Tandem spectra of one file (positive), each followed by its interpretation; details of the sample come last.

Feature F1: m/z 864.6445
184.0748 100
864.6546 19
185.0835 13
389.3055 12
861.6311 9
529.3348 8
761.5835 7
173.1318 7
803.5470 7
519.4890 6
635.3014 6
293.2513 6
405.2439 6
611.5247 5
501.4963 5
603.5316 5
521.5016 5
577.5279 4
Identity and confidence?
Ion C50H91NO8P+, likely [M+H]+ of C50H90NO8P; structure open. Likely class: Glycerophospholipids. RT = 608 s.
Peaks: 864.6546 precursor; 761.5835 C46H82O6P+; 603.5316 C39H71O4+; 577.5279 C34H74O4P+; 389.3055 C25H41O3+; 185.0835 C12H11NO+•; 184.0748 C12H10NO+; 173.1318 C13H17+

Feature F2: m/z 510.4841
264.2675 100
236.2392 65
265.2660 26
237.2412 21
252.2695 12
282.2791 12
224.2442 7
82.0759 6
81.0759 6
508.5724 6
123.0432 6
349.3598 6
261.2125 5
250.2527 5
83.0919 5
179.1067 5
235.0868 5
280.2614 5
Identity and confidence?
[M+H]+ of Cer 18:1;O2/14:0, C32H63NO3 (rule-based lipid annotation). Double-bond positions are not determined. RT = 681 s.
Peaks: 282.2791 C18H36NO+; 280.2614 C18H34NO+; 264.2675 C18H34N+; 252.2695 C17H34N+; 250.2527 C17H32N+; 179.1067 C11H15O2+; 123.0432 C7H7O2+

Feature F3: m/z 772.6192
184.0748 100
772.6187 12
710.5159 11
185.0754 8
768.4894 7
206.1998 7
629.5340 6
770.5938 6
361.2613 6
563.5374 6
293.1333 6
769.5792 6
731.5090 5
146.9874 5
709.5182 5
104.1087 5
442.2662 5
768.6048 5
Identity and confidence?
Ion C44H87NO7P+, likely [M+H]+ of C44H86NO7P; structure open. Likely class: Glycerophospholipids. RT = 702 s.
Peaks: 772.6187 precursor; 563.5374 C37H71O3+; 184.0748 C12H10NO+

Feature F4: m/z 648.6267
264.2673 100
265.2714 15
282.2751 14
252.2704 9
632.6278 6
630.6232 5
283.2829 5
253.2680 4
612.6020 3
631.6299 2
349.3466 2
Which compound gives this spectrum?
Ion C42H82NO3+, likely [M+H]+ of C42H81NO3; structure open. Likely class: Sphingolipids. RT = 759 s.
Peaks: 264.2673 C18H34N+

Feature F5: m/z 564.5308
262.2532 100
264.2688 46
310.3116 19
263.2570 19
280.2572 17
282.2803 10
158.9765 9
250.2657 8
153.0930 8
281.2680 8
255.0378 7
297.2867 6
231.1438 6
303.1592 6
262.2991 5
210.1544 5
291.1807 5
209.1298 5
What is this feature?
Level 3: Cer 36:2;O2 | C36H69NO3 | [M+H]+. Only the total of carbons and double bonds is known. RT = 761 s.
Peaks: 310.3116 C20H40NO+; 282.2803 C18H36NO+; 264.2688 C18H34N+; 262.2532 C18H32N+

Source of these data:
Organism or sample type: Homo sapiens
Instrument: maXis
Preparation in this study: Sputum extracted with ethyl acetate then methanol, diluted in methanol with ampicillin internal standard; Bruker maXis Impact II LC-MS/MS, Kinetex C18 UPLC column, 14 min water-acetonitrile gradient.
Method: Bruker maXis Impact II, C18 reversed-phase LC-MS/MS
Extract: ethyl acetate and methanol
Clinical group: cystic fibrosis
Material: sputum
Study: Longitudinal CF Sputum Samples
